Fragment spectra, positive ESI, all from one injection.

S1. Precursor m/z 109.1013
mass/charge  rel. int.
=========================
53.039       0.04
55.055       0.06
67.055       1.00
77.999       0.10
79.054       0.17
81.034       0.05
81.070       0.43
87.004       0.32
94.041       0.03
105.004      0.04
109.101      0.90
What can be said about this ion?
Fragment formulas: 81.070 C6H9+, 79.054 C6H7+, 67.055 C5H7+. Composition C8H13+; not identified further. Confidence 1.00. tR 211 s.

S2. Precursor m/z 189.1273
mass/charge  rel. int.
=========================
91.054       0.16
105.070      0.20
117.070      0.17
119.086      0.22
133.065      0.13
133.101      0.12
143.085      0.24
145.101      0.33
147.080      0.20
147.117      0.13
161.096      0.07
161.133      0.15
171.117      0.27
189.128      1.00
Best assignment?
Fragments: 171.117 C13H15+, 145.101 C11H13+, 143.085 C11H11+. Composition C13H17O+; not identified further. Confidence 1.00. tR 216 s.

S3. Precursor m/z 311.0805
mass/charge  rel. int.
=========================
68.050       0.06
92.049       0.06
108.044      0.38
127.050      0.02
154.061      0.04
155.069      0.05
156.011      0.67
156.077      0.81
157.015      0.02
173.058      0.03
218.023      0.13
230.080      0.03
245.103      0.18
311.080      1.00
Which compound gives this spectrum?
Main product ions: 156.077 C6H10N3O2+, 156.011 C6H6NO2S+. Putatively Sulfadimethoxine (C12H14N4O4S, [M+H]+): COc1cc(NS(=O)(=O)c2ccc(N)cc2)nc(OC)n1 Could also be Sulfadoxine (COc1ncnc(NS(=O)(=O)c2ccc(N)cc2)c1OC). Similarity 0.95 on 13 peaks. tR 217 s.

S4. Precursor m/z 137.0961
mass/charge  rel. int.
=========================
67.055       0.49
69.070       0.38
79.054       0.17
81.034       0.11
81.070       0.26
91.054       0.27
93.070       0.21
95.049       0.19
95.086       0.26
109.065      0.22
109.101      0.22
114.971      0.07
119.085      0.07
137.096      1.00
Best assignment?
Composition C9H13O+; not identified further. Confidence 1.00. tR 219 s.

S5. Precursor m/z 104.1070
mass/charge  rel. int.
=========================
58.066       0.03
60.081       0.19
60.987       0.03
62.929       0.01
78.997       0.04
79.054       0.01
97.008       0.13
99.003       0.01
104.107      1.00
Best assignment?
Main product ions: 60.081 C3H10N+, 58.066 C3H8N+. Choline, C[N+](C)(C)CCO; C5H14NO, [M]+. No standard was run. Confidence 0.95. tR 220 s.
Candidates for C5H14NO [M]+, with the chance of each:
Choline, C[N+](C)(C)CCO: 0.95
none of these: 0.05

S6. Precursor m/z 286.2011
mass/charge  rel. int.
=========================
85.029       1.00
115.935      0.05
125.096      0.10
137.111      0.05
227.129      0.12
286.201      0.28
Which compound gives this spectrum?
Composition C15H28NO4+; not identified further. Confidence 1.00. tR 222 s.

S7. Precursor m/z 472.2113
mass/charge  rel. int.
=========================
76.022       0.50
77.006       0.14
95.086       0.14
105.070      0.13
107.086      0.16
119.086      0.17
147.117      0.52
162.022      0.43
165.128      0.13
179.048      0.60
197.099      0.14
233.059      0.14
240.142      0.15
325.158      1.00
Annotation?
C21H34N3O7S+; most likely C21H33N3O7S as [M+H]+. No structure assigned. Class: Carboxylic acids and derivatives. Confidence 0.92. tR 229 s.

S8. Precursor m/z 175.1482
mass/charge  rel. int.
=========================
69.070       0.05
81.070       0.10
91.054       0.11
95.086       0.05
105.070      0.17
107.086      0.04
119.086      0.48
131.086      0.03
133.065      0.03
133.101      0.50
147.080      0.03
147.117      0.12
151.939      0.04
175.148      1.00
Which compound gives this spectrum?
Composition C13H19+; not identified further. Confidence 1.00. tR 246 s.
Candidates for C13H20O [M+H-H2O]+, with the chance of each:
2,5,5-trimethyl-1,3,6,7-tetrahydronaphthalen-2-ol, CC1(O)CC=C2C(=CCCC2(C)C)C1: 0.12
CC1=CC2=CC(O)CC(C)(C)C2CC1 (in silico): 0.03
none of these: 0.85

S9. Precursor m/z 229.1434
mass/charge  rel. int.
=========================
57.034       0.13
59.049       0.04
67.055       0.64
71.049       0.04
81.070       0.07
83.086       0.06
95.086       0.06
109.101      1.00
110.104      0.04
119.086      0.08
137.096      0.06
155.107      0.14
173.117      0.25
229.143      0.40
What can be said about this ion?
Fragments: 173.117 C9H17O3+, 155.107 C9H15O2+, 119.086 C9H11+, 109.101 C8H13+, 67.055 C5H7+, 57.034 C3H5O+. C12H21O4+; most likely C12H20O4 as [M+H]+. No structure assigned. Confidence 0.96. tR 252 s.

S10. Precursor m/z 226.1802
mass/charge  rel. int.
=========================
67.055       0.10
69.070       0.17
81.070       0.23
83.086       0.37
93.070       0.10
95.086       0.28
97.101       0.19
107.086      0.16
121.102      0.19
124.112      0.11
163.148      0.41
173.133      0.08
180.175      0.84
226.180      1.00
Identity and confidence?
Composition C13H24NO2+; not identified further. Confidence 1.00. tR 259 s.

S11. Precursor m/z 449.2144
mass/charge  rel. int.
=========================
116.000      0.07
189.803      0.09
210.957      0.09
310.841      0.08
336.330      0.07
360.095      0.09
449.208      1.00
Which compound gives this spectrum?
No annotation. tR 259 s.

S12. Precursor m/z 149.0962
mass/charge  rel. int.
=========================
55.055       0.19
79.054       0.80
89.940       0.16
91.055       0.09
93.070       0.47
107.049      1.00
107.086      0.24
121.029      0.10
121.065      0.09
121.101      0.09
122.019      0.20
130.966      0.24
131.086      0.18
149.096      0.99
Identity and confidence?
Composition C10H13O+; not identified further. Confidence 1.00. tR 259 s.

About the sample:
Sample origin: Mus musculus
MS platform: Q Exactive
Preparation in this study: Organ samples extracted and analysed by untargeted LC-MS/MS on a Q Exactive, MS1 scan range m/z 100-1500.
Sex: female
Material: heart
Data set: ABX 3D Mouse Plates 22-28
Accession: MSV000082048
